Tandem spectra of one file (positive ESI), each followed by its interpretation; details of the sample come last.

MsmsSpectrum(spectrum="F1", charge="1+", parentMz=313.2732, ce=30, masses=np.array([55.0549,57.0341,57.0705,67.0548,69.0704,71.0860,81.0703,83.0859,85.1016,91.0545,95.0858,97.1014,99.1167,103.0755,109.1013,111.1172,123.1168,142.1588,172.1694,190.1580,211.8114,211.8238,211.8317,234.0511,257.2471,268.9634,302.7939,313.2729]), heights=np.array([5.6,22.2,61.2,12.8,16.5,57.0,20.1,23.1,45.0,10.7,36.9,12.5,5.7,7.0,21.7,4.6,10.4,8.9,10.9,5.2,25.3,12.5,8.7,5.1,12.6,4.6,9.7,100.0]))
Composition C19H37O3+; not identified further. Class: Glycerolipids. May be an in-source fragment. Retention 13.6 min.
Peaks:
55.0549: C4H7+
57.0341: C3H5O+
57.0705: C4H9+
67.0548: C5H7+
69.0704: C5H9+
71.0860: C5H11+
81.0703: C6H9+
83.0859: C6H11+
85.1016: C6H13+
91.0545: C7H7+
95.0858: C7H11+
97.1014: C7H13+
99.1167: C7H15+
103.0755: C5H11O2+
109.1013: C8H13+
111.1172: C8H15+
123.1168: C9H15+
257.2471: C16H33O2+ (loss of C3H4O)
313.2729: C19H37O3+ precursor

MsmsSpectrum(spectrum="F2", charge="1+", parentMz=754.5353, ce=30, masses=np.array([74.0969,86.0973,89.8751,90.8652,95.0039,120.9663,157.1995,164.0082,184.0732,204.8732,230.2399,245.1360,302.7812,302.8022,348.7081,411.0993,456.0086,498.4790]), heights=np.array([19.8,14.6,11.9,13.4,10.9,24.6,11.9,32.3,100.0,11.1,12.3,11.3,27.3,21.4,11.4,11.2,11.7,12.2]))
Composition C40H78NNaO8P+; not identified further. Another ion of the same compound would help confirm this. Retention 13.7 min.
Peaks:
74.0969: C4H12N+
86.0973: C5H12N+
164.0082: C2H8NNaO4P+
245.1360: C10H22NaO5+

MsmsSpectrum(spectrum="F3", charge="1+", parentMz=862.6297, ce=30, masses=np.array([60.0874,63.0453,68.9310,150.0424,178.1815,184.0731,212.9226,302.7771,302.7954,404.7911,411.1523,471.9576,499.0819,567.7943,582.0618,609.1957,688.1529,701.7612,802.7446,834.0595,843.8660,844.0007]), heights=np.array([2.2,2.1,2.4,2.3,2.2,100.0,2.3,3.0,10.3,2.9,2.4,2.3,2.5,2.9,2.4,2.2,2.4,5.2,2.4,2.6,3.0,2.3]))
Fragments are those of a phosphatidylcholine. Mass fits PC 42:6, C50H88NO8P, as [M+H]+. Retention 13.7 min.
Peaks:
184.0731: C5H15NO4P+

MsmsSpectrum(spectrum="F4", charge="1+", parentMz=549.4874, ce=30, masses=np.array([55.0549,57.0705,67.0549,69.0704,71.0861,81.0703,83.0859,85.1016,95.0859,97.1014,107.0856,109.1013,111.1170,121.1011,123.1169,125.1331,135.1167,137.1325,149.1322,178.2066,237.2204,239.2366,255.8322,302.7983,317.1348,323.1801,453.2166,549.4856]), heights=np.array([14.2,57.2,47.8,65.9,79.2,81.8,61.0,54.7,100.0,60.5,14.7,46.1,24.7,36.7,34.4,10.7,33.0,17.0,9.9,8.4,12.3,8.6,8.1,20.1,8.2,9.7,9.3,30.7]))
C35H65O4+; most likely C35H66O5 as [M+H-H2O]+. No structure assigned. Class: Glycerolipids. Retention 13.6 min.
Peaks:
55.0549: C4H7+
57.0705: C4H9+
67.0549: C5H7+
69.0704: C5H9+
71.0861: C5H11+
81.0703: C6H9+
83.0859: C6H11+
85.1016: C6H13+
95.0859: C7H11+
97.1014: C7H13+
107.0856: C8H11+
109.1013: C8H13+
111.1170: C8H15+
121.1011: C9H13+
123.1169: C9H15+
125.1331: C9H17+
135.1167: C10H15+
137.1325: C10H17+
149.1322: C11H17+
239.2366: C16H31O+
549.4856: C35H65O4+ precursor

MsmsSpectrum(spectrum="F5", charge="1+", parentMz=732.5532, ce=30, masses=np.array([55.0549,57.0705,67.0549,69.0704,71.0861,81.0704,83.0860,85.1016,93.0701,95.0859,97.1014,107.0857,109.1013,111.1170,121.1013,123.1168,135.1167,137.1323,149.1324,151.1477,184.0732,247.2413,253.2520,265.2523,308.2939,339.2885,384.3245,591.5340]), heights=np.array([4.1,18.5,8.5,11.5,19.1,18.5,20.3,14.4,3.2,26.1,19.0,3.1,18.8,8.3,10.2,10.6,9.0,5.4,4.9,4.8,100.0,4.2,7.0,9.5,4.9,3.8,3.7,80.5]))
Composition C40H79NO8P+; not identified further. Retention 13.7 min.
Peaks:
55.0549: C4H7+
57.0705: C4H9+
67.0549: C5H7+
69.0704: C5H9+
71.0861: C5H11+
81.0704: C6H9+
83.0860: C6H11+
85.1016: C6H13+
95.0859: C7H11+
97.1014: C7H13+
109.1013: C8H13+
111.1170: C8H15+
121.1013: C9H13+
123.1168: C9H15+
135.1167: C10H15+
137.1323: C10H17+
149.1324: C11H17+
151.1477: C11H19+
184.0732: C5H15NO4P+
265.2523: C18H33O+

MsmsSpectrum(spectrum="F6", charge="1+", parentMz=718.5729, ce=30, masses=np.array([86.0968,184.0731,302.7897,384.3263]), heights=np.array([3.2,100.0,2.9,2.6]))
Lipid: PC O-32:1 (C40H80NO7P, [M+H]+). Only the total of carbons and double bonds is known. Retention 13.6 min.
Peaks:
184.0731: C5H15NO4P+

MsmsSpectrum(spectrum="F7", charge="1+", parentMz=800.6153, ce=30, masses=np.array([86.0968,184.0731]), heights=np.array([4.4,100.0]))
C45H87NO8P+; most likely C45H86NO8P as [M+H]+. No structure assigned. Class: Glycerophospholipids. Retention 13.6 min.
Peaks:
86.0968: C5H12N+
184.0731: C5H15NO4P+

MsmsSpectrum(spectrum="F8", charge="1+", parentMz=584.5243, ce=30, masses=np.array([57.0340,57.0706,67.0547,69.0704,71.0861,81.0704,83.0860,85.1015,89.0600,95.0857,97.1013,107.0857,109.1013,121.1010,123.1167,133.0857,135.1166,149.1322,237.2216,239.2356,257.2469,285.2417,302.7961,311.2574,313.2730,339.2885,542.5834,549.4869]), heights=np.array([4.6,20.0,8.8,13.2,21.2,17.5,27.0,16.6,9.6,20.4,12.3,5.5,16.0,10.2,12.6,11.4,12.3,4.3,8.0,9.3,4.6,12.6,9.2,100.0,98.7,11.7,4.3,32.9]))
Level 3: DG 16:0_16:1 | C35H66O5 | [M+NH4]+. Retention 13.6 min.
Peaks:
57.0340: C3H5O+
57.0706: C4H9+
67.0547: C5H7+
69.0704: C5H9+
71.0861: C5H11+
81.0704: C6H9+
83.0860: C6H11+
85.1015: C6H13+
95.0857: C7H11+
97.1013: C7H13+
107.0857: C8H11+
109.1013: C8H13+
121.1010: C9H13+
123.1167: C9H15+
135.1166: C10H15+
149.1322: C11H17+
237.2216: C16H29O+

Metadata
Instrument: Thermo Q Exactive HF-X Orbitrap
Run type: pooled QC
Method: data-dependent MS2, positive mode
This injection: material: Hep3B Cells; chromatography: Reversed phase; Thermo Accucore C30 (150 x 2.1mm,2.6um)
Title: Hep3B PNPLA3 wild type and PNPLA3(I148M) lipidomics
